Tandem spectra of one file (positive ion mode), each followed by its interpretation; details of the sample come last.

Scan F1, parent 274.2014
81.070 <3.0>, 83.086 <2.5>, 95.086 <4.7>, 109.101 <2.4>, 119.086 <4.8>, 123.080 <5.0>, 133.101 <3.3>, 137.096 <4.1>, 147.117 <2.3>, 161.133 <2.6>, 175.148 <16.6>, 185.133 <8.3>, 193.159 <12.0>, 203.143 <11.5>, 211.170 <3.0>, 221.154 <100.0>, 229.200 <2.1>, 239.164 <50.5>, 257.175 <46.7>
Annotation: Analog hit: a known compound | NC(CCCCCC(=O)O)CCCCC(=O)O | [M+H]+ | delta +28.0313 | +C2H4. That gives C14H27NO4 ([M+H]+). Suggests C2H4 more (chain two carbons longer, or two methyls). The link is tentative. It comes off at 481 s.
Peaks: 81.070: C6H9+; 83.086: C6H11+; 95.086: C7H11+; 109.101: C8H13+; 119.086: C9H11+; 123.080: C8H11O+; 137.096: C9H13O+; 147.117: C11H15+; 161.133: C12H17+; 175.148: C13H19+ loss of CH9NO4; 185.133: C14H17+ loss of H11NO4; 193.159: C13H21O+ loss of CH7NO3; 203.143: C14H19O+ loss of H9NO3; 221.154: C14H21O2+ loss of 2 H2O + NH3; 239.164: C14H23O3+ loss of H2O + NH3; 257.175: C14H25O4+ loss of NH3

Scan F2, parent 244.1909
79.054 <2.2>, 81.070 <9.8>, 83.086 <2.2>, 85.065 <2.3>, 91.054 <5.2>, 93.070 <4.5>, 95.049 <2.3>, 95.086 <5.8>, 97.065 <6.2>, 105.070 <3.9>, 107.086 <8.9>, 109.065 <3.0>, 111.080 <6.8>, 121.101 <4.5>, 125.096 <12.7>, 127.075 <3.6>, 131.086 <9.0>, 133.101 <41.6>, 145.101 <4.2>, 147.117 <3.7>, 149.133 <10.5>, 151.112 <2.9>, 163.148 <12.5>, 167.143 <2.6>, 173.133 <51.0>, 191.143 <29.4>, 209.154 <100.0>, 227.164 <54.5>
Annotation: Ion formula C13H26NO3+; adduct and structure open. It comes off at 483 s.
Peaks: 81.070: C6H9+; 91.054: C7H7+; 93.070: C7H9+; 95.086: C7H11+; 97.065: C6H9O+; 107.086: C8H11+; 111.080: C7H11O+; 125.096: C8H13O+; 131.086: C10H11+; 145.101: C11H13+ loss of C2H13NO3; 149.133: C11H17+ loss of C2H9NO3; 163.148: C12H19+ loss of CH7NO3; 173.133: C13H17+ loss of H9NO3; 191.143: C13H19O+ loss of 2 H2O + NH3; 209.154: C13H21O2+ loss of H2O + NH3; 227.164: C13H23O3+ loss of NH3

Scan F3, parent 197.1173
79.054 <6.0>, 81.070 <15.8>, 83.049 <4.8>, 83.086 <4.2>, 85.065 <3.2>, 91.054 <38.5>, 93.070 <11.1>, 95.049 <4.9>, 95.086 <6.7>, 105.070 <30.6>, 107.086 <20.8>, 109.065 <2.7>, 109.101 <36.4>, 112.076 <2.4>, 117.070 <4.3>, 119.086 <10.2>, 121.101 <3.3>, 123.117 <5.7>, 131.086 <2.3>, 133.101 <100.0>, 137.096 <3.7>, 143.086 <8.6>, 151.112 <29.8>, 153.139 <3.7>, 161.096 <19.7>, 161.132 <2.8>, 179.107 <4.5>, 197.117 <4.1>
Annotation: Ion formula C11H17O3+; adduct and structure open. It comes off at 472 s.
Peaks: 79.054: C6H7+; 81.070: C6H9+; 83.049: C5H7O+; 83.086: C6H11+; 91.054: C7H7+; 93.070: C7H9+; 95.049: C6H7O+; 95.086: C7H11+; 105.070: C8H9+ loss of C3H8O3; 107.086: C8H11+ loss of C3H6O3; 109.101: C8H13+ loss of C3H4O3; 117.070: C9H9+ loss of C2H8O3; 119.086: C9H11+ loss of C2H6O3; 123.117: C9H15+ loss of C2H2O3; 143.086: C11H11+ loss of 3 H2O; 151.112: C10H15O+ loss of CH2O2; 161.096: C11H13O+ loss of 2 H2O; 179.107: C11H15O2+ loss of H2O; 197.117: C11H17O3+ precursor

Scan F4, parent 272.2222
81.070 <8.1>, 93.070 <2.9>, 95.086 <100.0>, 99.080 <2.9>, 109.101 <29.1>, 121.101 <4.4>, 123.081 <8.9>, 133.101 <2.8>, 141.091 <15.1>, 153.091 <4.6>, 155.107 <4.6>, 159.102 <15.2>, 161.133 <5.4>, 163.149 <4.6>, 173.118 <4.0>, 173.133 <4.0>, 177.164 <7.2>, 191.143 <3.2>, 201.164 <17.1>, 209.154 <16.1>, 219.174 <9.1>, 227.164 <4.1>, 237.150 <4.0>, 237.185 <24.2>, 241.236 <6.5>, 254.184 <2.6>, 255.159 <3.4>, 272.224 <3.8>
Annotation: Ion formula C15H30NO3+; adduct and structure open. It comes off at 482 s.
Peaks: 81.070: C6H9+; 95.086: C7H11+; 109.101: C8H13+; 123.081: C8H11O+; 141.091: C8H13O2+; 155.107: C9H15O2+; 159.102: C8H15O3+; 161.133: C12H17+; 163.149: C12H19+; 173.118: C9H17O3+ loss of C6H13N; 173.133: C13H17+ loss of C2H13NO3; 177.164: C13H21+ loss of C2H9NO3; 201.164: C15H21+ loss of H9NO3; 209.154: C13H21O2+ loss of C2H9NO; 219.174: C15H23O+ loss of 2 H2O + NH3; 227.164: C13H23O3+ loss of C2H7N; 237.185: C15H25O2+ loss of H2O + NH3; 272.224: C15H30NO3+ precursor

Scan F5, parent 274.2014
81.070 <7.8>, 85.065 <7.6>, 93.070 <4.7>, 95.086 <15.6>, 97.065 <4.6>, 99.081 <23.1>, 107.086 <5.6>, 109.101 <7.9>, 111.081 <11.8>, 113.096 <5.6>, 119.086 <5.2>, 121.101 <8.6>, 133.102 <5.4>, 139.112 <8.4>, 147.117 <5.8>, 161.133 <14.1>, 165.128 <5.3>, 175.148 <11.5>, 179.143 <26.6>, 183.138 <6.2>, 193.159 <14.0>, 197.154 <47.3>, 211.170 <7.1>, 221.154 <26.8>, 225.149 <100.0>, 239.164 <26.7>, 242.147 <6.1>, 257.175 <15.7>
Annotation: Ion formula C14H28NO4+; adduct and structure open. It comes off at 473 s.
Peaks: 81.070: C6H9+; 85.065: C5H9O+; 93.070: C7H9+; 95.086: C7H11+; 97.065: C6H9O+; 99.081: C6H11O+; 107.086: C8H11+; 109.101: C8H13+; 111.081: C7H11O+; 113.096: C7H13O+; 119.086: C9H11+; 139.112: C9H15O+; 147.117: C11H15+; 161.133: C12H17+; 165.128: C11H17O+; 175.148: C13H19+ loss of CH9NO4; 179.143: C12H19O+ loss of C2H9NO3; 183.138: C11H19O2+ loss of C3H9NO2; 193.159: C13H21O+ loss of CH7NO3; 197.154: C12H21O2+ loss of C2H7NO2; 211.170: C13H23O2+ loss of CH5NO2; 221.154: C14H21O2+ loss of 2 H2O + NH3; 225.149: C13H21O3+ loss of CH7NO; 239.164: C14H23O3+ loss of H2O + NH3; 257.175: C14H25O4+ loss of NH3

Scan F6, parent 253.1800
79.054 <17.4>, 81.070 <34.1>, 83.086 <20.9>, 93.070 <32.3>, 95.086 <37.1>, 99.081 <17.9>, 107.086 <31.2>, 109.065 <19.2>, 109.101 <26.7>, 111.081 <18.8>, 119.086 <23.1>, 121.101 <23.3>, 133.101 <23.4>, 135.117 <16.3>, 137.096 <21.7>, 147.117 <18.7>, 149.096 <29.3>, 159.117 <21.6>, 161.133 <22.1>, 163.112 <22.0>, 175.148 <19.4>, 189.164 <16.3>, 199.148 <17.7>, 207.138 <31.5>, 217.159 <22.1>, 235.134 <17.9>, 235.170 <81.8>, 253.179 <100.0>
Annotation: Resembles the [M+H-2H2O]+ spectrum of 5-hydroxyculmorin (CC1(C)C(O)CCC2(C)C3C(O)CC2(C)C(O)C31, m/z 219.1743); the precursor differs by +H2O2. Ion formula C15H25O3+. The formula is firmer than the structure. It comes off at 470 s.
Peaks: 79.054: C6H7+; 81.070: C6H9+; 83.086: C6H11+; 93.070: C7H9+; 95.086: C7H11+; 99.081: C6H11O+; 107.086: C8H11+; 109.065: C7H9O+; 109.101: C8H13+; 111.081: C7H11O+; 119.086: C9H11+; 135.117: C10H15+; 137.096: C9H13O+; 147.117: C11H15+; 149.096: C10H13O+; 159.117: C12H15+ loss of C3H10O3; 161.133: C12H17+ loss of C3H8O3; 163.112: C11H15O+ loss of C4H10O2; 175.148: C13H19+ loss of C2H6O3; 207.138: C13H19O2+ loss of C2H6O; 235.170: C15H23O2+ loss of H2O; 253.179: C15H25O3+ precursor

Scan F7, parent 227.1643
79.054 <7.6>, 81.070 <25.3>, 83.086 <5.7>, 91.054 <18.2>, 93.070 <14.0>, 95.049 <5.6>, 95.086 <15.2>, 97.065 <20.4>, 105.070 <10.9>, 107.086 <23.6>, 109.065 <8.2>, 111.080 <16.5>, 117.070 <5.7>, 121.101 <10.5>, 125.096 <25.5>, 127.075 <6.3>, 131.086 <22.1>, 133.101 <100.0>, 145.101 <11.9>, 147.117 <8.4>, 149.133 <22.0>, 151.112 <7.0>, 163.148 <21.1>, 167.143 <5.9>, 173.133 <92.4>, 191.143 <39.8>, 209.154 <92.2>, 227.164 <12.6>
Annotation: Ion formula C13H23O3+; adduct and structure open. It comes off at 483 s.
Peaks: 79.054: C6H7+; 81.070: C6H9+; 83.086: C6H11+; 91.054: C7H7+; 93.070: C7H9+; 95.049: C6H7O+; 95.086: C7H11+; 97.065: C6H9O+; 105.070: C8H9+; 107.086: C8H11+; 109.065: C7H9O+; 111.080: C7H11O+; 117.070: C9H9+; 125.096: C8H13O+; 127.075: C7H11O2+; 131.086: C10H11+ loss of C3H12O3; 145.101: C11H13+ loss of C2H10O3; 147.117: C11H15+ loss of C2H8O3; 149.133: C11H17+ loss of C2H6O3; 151.112: C10H15O+ loss of C3H8O2; 163.148: C12H19+ loss of CH2O2 + H2O; 167.143: C11H19O+ loss of C2H4O2; 173.133: C13H17+ loss of 3 H2O; 191.143: C13H19O+ loss of 2 H2O; 209.154: C13H21O2+ loss of H2O; 227.164: C13H23O3+ precursor

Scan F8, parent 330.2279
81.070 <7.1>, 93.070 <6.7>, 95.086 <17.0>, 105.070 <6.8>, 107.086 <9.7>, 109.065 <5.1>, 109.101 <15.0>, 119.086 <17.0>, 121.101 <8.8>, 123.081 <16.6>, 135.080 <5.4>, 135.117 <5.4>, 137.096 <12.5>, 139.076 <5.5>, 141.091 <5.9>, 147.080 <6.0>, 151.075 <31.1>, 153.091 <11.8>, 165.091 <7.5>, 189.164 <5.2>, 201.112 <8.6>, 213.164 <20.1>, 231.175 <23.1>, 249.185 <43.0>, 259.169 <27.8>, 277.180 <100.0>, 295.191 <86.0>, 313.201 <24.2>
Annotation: C17H32NO5+; most likely C17H28O5 as [M+NH4]+. No structure assigned. It comes off at 468 s.
Peaks: 81.070: C6H9+; 93.070: C7H9+; 95.086: C7H11+; 105.070: C8H9+; 107.086: C8H11+; 109.065: C7H9O+; 109.101: C8H13+; 119.086: C9H11+; 123.081: C8H11O+; 135.080: C9H11O+; 135.117: C10H15+; 137.096: C9H13O+; 139.076: C8H11O2+; 141.091: C8H13O2+; 147.080: C10H11O+; 151.075: C9H11O2+; 153.091: C9H13O2+; 165.091: C10H13O2+; 189.164: C14H21+; 201.112: C10H17O4+; 213.164: C16H21+; 231.175: C16H23O+ loss of CH9NO4; 249.185: C16H25O2+ loss of CH7NO3; 259.169: C17H23O2+ loss of H9NO3; 277.180: C17H25O3+ loss of 2 H2O + NH3; 295.191: C17H27O4+ loss of H2O + NH3; 313.201: C17H29O5+ loss of NH3

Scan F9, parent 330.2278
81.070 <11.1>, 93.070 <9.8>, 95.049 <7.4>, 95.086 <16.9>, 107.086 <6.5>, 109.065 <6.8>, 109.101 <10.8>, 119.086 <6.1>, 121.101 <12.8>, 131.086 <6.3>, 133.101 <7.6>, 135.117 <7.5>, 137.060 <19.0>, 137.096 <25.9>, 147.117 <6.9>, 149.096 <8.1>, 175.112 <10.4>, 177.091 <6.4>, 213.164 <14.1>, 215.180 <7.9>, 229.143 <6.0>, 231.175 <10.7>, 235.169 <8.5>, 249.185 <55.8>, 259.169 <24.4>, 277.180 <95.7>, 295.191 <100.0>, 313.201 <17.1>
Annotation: Ion formula C17H32NO5+; adduct and structure open. It comes off at 480 s.
Peaks: 81.070: C6H9+; 93.070: C7H9+; 95.049: C6H7O+; 95.086: C7H11+; 107.086: C8H11+; 109.065: C7H9O+; 109.101: C8H13+; 119.086: C9H11+; 131.086: C10H11+; 135.117: C10H15+; 137.060: C8H9O2+; 137.096: C9H13O+; 147.117: C11H15+; 149.096: C10H13O+; 175.112: C12H15O+; 177.091: C11H13O2+; 213.164: C16H21+; 215.180: C16H23+; 229.143: C12H21O4+; 231.175: C16H23O+ loss of CH9NO4; 235.169: C15H23O2+ loss of C2H9NO3; 249.185: C16H25O2+ loss of CH7NO3; 259.169: C17H23O2+ loss of H9NO3; 277.180: C17H25O3+ loss of 2 H2O + NH3; 295.191: C17H27O4+ loss of H2O + NH3; 313.201: C17H29O5+ loss of NH3

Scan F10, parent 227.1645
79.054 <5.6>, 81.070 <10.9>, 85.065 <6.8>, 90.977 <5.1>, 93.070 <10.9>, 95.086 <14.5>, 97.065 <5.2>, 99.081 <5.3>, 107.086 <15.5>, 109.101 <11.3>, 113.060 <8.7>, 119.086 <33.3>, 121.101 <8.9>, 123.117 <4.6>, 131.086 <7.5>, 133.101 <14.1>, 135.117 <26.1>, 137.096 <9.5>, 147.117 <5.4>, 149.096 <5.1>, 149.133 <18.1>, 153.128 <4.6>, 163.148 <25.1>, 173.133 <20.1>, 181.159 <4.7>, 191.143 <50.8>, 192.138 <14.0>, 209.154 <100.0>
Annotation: Ion formula C13H23O3+; adduct and structure open. It comes off at 468 s.
Peaks: 79.054: C6H7+; 81.070: C6H9+; 85.065: C5H9O+; 93.070: C7H9+; 95.086: C7H11+; 97.065: C6H9O+; 99.081: C6H11O+; 107.086: C8H11+; 109.101: C8H13+; 113.060: C6H9O2+; 119.086: C9H11+; 123.117: C9H15+; 131.086: C10H11+ loss of C3H12O3; 135.117: C10H15+ loss of C3H8O3; 137.096: C9H13O+ loss of C4H10O2; 147.117: C11H15+ loss of C2H8O3; 149.096: C10H13O+ loss of C3H10O2; 149.133: C11H17+ loss of C2H6O3; 153.128: C10H17O+ loss of C3H6O2; 163.148: C12H19+ loss of CH2O2 + H2O; 173.133: C13H17+ loss of 3 H2O; 181.159: C12H21O+ loss of CH2O2; 191.143: C13H19O+ loss of 2 H2O; 209.154: C13H21O2+ loss of H2O

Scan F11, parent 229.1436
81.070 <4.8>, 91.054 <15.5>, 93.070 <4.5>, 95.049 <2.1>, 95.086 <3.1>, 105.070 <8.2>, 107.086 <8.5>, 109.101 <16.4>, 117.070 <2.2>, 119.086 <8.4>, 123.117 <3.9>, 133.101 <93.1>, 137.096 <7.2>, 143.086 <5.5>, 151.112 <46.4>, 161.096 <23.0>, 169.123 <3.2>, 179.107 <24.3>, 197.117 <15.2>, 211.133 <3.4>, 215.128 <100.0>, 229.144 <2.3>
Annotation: Ion formula C12H21O4+; adduct and structure open. It comes off at 469 s.
Peaks: 81.070: C6H9+; 91.054: C7H7+; 93.070: C7H9+; 105.070: C8H9+; 107.086: C8H11+; 109.101: C8H13+; 119.086: C9H11+; 137.096: C9H13O+ loss of C3H8O3; 143.086: C11H11+ loss of CH10O4; 151.112: C10H15O+ loss of C2H6O3; 161.096: C11H13O+ loss of CH8O3; 179.107: C11H15O2+ loss of CH6O2; 197.117: C11H17O3+ loss of CH4O; 215.128: C11H19O4+ loss of CH2; 229.144: C12H21O4+ precursor

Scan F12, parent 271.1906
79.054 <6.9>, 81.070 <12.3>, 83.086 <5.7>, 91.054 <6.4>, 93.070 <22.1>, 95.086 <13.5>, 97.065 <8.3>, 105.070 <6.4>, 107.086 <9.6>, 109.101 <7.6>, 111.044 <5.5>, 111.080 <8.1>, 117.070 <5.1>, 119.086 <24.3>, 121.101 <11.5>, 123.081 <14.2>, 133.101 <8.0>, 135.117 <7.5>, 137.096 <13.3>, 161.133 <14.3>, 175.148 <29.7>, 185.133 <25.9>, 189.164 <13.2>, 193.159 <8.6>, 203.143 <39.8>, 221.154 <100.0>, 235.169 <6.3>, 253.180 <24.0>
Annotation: Ion formula C15H27O4+; adduct and structure open. It comes off at 469 s.
Peaks: 79.054: C6H7+; 81.070: C6H9+; 83.086: C6H11+; 91.054: C7H7+; 93.070: C7H9+; 95.086: C7H11+; 97.065: C6H9O+; 105.070: C8H9+; 107.086: C8H11+; 109.101: C8H13+; 111.044: C6H7O2+; 111.080: C7H11O+; 117.070: C9H9+; 119.086: C9H11+; 123.081: C8H11O+; 135.117: C10H15+; 137.096: C9H13O+; 161.133: C12H17+; 175.148: C13H19+ loss of C2H8O4; 185.133: C14H17+ loss of CH10O4; 189.164: C14H21+ loss of CH6O4; 193.159: C13H21O+ loss of C2H6O3; 203.143: C14H19O+ loss of CH8O3; 221.154: C14H21O2+ loss of CH6O2; 235.169: C15H23O2+ loss of 2 H2O; 253.180: C15H25O3+ loss of H2O

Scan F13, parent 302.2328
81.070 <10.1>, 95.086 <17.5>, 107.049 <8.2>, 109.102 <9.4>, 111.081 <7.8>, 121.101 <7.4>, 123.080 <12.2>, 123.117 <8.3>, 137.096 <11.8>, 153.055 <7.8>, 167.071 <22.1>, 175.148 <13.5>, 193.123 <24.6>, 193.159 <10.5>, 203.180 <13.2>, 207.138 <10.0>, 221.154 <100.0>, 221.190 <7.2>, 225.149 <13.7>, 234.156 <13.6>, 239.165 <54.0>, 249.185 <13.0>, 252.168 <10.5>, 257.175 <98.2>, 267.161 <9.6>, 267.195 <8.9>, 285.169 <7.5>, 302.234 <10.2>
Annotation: C16H32NO4+; most likely C16H28O4 as [M+NH4]+. No structure assigned. It comes off at 484 s.
Peaks: 81.070: C6H9+; 95.086: C7H11+; 107.049: C7H7O+; 109.102: C8H13+; 111.081: C7H11O+; 123.080: C8H11O+; 123.117: C9H15+; 137.096: C9H13O+; 153.055: C8H9O3+; 175.148: C13H19+; 193.159: C13H21O+; 203.180: C15H23+ loss of CH9NO4; 207.138: C13H19O2+ loss of C3H13NO2; 221.154: C14H21O2+ loss of C2H11NO2; 221.190: C15H25O+ loss of CH7NO3; 225.149: C13H21O3+ loss of C3H11NO; 239.165: C14H23O3+ loss of C2H9NO; 249.185: C16H25O2+ loss of 2 H2O + NH3; 257.175: C14H25O4+ loss of C2H7N; 267.195: C16H27O3+ loss of H2O + NH3; 302.234: C16H32NO4+ precursor

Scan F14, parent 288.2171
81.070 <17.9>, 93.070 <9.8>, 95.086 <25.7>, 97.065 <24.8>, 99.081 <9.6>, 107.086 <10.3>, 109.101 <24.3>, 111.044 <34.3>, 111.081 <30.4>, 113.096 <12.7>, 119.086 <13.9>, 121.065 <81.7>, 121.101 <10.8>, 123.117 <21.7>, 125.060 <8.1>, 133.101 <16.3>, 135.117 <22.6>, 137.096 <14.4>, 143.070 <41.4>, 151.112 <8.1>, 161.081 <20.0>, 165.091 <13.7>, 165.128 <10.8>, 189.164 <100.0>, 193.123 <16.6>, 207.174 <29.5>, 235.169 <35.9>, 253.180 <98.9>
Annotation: C15H30NO4+; most likely C15H26O4 as [M+NH4]+. No structure assigned. It comes off at 469 s.
Peaks: 81.070: C6H9+; 93.070: C7H9+; 95.086: C7H11+; 97.065: C6H9O+; 99.081: C6H11O+; 107.086: C8H11+; 109.101: C8H13+; 111.044: C6H7O2+; 111.081: C7H11O+; 113.096: C7H13O+; 119.086: C9H11+; 121.065: C8H9O+; 123.117: C9H15+; 125.060: C7H9O2+; 135.117: C10H15+; 137.096: C9H13O+; 143.070: C7H11O3+; 151.112: C10H15O+; 161.081: C7H13O4+; 189.164: C14H21+ loss of CH9NO4; 193.123: C12H17O2+ loss of C3H13NO2; 207.174: C14H23O+ loss of CH7NO3; 235.169: C15H23O2+ loss of 2 H2O + NH3; 253.180: C15H25O3+ loss of H2O + NH3

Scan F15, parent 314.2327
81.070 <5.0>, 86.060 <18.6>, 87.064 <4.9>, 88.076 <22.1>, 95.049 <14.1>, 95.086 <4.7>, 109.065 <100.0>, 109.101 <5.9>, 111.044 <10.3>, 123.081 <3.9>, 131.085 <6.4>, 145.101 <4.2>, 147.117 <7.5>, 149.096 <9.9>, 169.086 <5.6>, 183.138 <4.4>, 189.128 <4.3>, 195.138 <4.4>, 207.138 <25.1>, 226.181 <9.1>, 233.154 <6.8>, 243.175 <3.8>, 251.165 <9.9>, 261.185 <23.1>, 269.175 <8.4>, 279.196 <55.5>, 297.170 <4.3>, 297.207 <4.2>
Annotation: Ion formula C17H32NO4+; adduct and structure open. It comes off at 484 s.
Peaks: 81.070: C6H9+; 95.049: C6H7O+; 95.086: C7H11+; 109.065: C7H9O+; 109.101: C8H13+; 111.044: C6H7O2+; 131.085: C10H11+; 145.101: C11H13+; 147.117: C11H15+; 149.096: C10H13O+; 169.086: C9H13O3+; 183.138: C11H19O2+; 195.138: C12H19O2+; 226.181: C13H24NO2+ loss of C4H8O2; 233.154: C15H21O2+ loss of C2H11NO2; 251.165: C15H23O3+ loss of C2H9NO; 261.185: C17H25O2+ loss of 2 H2O + NH3; 269.175: C15H25O4+ loss of C2H7N; 279.196: C17H27O3+ loss of H2O + NH3; 297.207: C17H29O4+ loss of NH3

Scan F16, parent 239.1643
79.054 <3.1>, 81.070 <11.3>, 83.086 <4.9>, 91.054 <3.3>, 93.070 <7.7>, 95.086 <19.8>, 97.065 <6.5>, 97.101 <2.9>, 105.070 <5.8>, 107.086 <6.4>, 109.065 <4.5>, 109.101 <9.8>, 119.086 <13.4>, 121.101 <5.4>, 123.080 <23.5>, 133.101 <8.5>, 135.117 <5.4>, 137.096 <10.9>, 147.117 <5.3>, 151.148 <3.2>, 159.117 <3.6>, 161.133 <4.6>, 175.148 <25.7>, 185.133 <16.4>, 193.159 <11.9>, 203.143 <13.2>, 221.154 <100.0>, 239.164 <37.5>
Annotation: Ion formula C14H23O3+; adduct and structure open. It comes off at 481 s.
Peaks: 81.070: C6H9+; 83.086: C6H11+; 93.070: C7H9+; 95.086: C7H11+; 97.065: C6H9O+; 105.070: C8H9+; 107.086: C8H11+; 109.065: C7H9O+; 109.101: C8H13+; 119.086: C9H11+; 123.080: C8H11O+; 135.117: C10H15+; 137.096: C9H13O+; 147.117: C11H15+ loss of C3H8O3; 161.133: C12H17+ loss of C2H6O3; 175.148: C13H19+ loss of CH2O2 + H2O; 185.133: C14H17+ loss of 3 H2O; 193.159: C13H21O+ loss of CH2O2; 203.143: C14H19O+ loss of 2 H2O; 221.154: C14H21O2+ loss of H2O; 239.164: C14H23O3+ precursor

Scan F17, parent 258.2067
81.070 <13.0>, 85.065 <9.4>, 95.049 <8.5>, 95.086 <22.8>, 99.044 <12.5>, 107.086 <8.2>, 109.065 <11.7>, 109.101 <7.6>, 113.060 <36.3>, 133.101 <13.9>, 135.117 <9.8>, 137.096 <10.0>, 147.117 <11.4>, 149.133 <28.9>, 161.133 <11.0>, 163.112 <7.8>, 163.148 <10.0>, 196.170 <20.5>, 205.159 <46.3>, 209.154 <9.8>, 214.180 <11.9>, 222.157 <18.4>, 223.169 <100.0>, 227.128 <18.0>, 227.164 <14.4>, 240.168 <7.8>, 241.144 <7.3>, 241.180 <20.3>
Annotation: Ion formula C14H28NO3+; adduct and structure open. It comes off at 486 s.
Peaks: 81.070: C6H9+; 85.065: C5H9O+; 95.049: C6H7O+; 95.086: C7H11+; 99.044: C5H7O2+; 107.086: C8H11+; 109.065: C7H9O+; 109.101: C8H13+; 113.060: C6H9O2+; 135.117: C10H15+; 137.096: C9H13O+; 147.117: C11H15+; 149.133: C11H17+; 161.133: C12H17+ loss of C2H11NO3; 163.112: C11H15O+ loss of C3H13NO2; 163.148: C12H19+ loss of C2H9NO3; 196.170: C12H22NO+ loss of C2H6O2; 205.159: C14H21O+ loss of 2 H2O + NH3; 209.154: C13H21O2+ loss of CH7NO; 214.180: C12H24NO2+ loss of C2H4O; 223.169: C14H23O2+ loss of H2O + NH3; 227.164: C13H23O3+ loss of CH5N; 241.180: C14H25O3+ loss of NH3

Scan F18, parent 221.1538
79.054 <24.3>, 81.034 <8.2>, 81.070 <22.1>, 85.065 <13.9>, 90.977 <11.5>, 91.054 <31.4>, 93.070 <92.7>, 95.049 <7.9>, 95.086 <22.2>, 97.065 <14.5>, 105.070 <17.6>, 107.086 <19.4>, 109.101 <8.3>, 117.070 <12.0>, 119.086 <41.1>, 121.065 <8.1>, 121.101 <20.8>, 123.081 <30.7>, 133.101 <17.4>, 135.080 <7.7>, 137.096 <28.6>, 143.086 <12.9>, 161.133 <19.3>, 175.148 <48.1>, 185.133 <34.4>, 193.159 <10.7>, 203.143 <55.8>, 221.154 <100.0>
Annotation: Ion formula C14H21O2+; adduct and structure open. It comes off at 468 s.
Peaks: 79.054: C6H7+; 81.034: C5H5O+; 81.070: C6H9+; 85.065: C5H9O+; 91.054: C7H7+; 93.070: C7H9+; 95.049: C6H7O+; 95.086: C7H11+; 97.065: C6H9O+; 105.070: C8H9+; 107.086: C8H11+; 109.101: C8H13+; 117.070: C9H9+; 119.086: C9H11+; 121.065: C8H9O+; 123.081: C8H11O+ loss of C6H10O; 135.080: C9H11O+ loss of C5H10O; 137.096: C9H13O+ loss of C5H8O; 143.086: C11H11+ loss of C3H10O2; 161.133: C12H17+ loss of C2H4O2; 175.148: C13H19+ loss of CH2O2; 185.133: C14H17+ loss of 2 H2O; 193.159: C13H21O+ loss of CO; 203.143: C14H19O+ loss of H2O; 221.154: C14H21O2+ precursor

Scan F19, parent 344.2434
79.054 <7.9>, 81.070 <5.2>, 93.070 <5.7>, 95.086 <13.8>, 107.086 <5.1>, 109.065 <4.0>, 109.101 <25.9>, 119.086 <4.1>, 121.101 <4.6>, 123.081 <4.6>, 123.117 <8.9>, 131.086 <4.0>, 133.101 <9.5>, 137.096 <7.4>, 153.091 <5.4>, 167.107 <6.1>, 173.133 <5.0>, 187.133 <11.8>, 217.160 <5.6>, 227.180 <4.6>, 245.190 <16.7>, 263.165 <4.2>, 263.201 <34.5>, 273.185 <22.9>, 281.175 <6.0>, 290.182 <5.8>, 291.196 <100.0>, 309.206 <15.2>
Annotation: C18H34NO5+; most likely C18H30O5 as [M+NH4]+. No structure assigned. It comes off at 470 s.
Peaks: 79.054: C6H7+; 81.070: C6H9+; 93.070: C7H9+; 95.086: C7H11+; 107.086: C8H11+; 109.065: C7H9O+; 109.101: C8H13+; 119.086: C9H11+; 123.081: C8H11O+; 123.117: C9H15+; 137.096: C9H13O+; 153.091: C9H13O2+; 167.107: C10H15O2+; 173.133: C13H17+; 187.133: C10H19O3+; 217.160: C15H21O+; 227.180: C17H23+; 245.190: C17H25O+ loss of CH9NO4; 263.165: C16H23O3+ loss of C2H11NO2; 263.201: C17H27O2+ loss of CH7NO3; 273.185: C18H25O2+ loss of H9NO3; 281.175: C16H25O4+ loss of C2H9NO; 291.196: C18H27O3+ loss of 2 H2O + NH3; 309.206: C18H29O4+ loss of H2O + NH3

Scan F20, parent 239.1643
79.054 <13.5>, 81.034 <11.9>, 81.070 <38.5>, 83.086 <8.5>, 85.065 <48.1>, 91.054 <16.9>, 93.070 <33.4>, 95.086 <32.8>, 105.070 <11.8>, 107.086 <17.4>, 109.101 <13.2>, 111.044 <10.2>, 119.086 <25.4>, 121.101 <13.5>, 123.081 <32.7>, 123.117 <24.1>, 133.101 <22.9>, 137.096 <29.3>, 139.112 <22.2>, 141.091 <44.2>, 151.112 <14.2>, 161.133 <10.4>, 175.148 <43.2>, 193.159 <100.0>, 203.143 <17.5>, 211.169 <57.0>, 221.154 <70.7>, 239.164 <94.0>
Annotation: Ion formula C14H23O3+; adduct and structure open. It comes off at 470 s.
Peaks: 79.054: C6H7+; 81.034: C5H5O+; 81.070: C6H9+; 83.086: C6H11+; 85.065: C5H9O+; 91.054: C7H7+; 93.070: C7H9+; 95.086: C7H11+; 105.070: C8H9+; 107.086: C8H11+; 109.101: C8H13+; 111.044: C6H7O2+; 119.086: C9H11+; 123.081: C8H11O+; 123.117: C9H15+; 137.096: C9H13O+; 139.112: C9H15O+; 141.091: C8H13O2+ loss of C6H10O; 151.112: C10H15O+ loss of C4H8O2; 161.133: C12H17+ loss of C2H6O3; 175.148: C13H19+ loss of CH2O2 + H2O; 193.159: C13H21O+ loss of CH2O2; 203.143: C14H19O+ loss of 2 H2O; 211.169: C13H23O2+ loss of CO; 221.154: C14H21O2+ loss of H2O; 239.164: C14H23O3+ precursor

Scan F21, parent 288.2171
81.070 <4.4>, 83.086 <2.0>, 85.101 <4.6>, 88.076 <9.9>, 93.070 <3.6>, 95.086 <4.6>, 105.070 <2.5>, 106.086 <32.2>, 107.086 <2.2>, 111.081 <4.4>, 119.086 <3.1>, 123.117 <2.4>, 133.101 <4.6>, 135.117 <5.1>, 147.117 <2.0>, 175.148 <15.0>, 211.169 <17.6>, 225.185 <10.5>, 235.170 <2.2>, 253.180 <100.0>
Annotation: Ion formula C15H30NO4+; adduct and structure open. It comes off at 478 s.
Peaks: 81.070: C6H9+; 85.101: C6H13+; 95.086: C7H11+; 111.081: C7H11O+; 135.117: C10H15+; 175.148: C13H19+; 211.169: C13H23O2+ loss of C2H7NO2; 225.185: C14H25O2+ loss of CH5NO2; 253.180: C15H25O3+ loss of H2O + NH3

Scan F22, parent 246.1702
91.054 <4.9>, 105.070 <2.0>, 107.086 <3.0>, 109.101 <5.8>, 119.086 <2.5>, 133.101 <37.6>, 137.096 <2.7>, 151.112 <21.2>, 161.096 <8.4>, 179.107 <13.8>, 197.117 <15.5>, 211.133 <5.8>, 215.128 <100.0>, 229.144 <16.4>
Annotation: Ion formula C12H24NO4+; adduct and structure open. It comes off at 471 s.
Peaks: 91.054: C7H7+; 109.101: C8H13+; 151.112: C10H15O+ loss of C2H9NO3; 161.096: C11H13O+ loss of CH11NO3; 179.107: C11H15O2+ loss of CH9NO2; 197.117: C11H17O3+ loss of CH7NO; 211.133: C12H19O3+ loss of H2O + NH3; 215.128: C11H19O4+ loss of CH5N; 229.144: C12H21O4+ loss of NH3

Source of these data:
Source given for the study: Ocean Environmental Samples
Mass spectrometer: Q Exactive
Method: Q Exactive LC-MS
Data set: 220420 PlumesBlooms EnvMetabOrbi
